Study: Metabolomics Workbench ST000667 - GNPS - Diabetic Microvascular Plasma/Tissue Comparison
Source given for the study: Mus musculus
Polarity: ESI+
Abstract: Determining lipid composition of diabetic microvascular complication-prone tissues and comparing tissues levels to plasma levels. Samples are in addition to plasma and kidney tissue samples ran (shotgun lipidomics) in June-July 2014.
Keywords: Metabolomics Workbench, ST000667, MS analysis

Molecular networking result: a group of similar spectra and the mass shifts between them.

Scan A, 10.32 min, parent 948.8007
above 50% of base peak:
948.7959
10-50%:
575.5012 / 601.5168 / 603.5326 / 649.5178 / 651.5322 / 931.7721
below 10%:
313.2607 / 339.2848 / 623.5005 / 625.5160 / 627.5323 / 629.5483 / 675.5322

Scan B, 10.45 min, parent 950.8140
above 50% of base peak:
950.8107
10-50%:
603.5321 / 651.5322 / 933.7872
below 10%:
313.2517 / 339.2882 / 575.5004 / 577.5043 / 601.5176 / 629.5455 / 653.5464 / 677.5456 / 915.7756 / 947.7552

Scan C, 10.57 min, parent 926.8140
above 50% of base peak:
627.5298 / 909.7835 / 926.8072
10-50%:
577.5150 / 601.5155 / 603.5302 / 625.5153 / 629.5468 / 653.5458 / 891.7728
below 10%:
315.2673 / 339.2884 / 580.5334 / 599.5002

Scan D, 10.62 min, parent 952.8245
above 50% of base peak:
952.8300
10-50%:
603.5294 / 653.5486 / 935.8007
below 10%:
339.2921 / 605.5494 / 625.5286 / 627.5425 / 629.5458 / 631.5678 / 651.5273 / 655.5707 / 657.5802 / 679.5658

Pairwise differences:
A to B: +2.0133, +H2
C to B: +24.0000, +C2
B to D: +2.0106, +H2

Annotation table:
B: Level 3: TG 58:7 | C61H104O6 | [M+NH4]+.
A: triacylglycerol; TG 58:8; C61H102O6; [M+NH4]+.
C: Level 4: C59H108NO6+.
D: Composition C61H110NO6+; not identified further. Class: Glycerolipids.
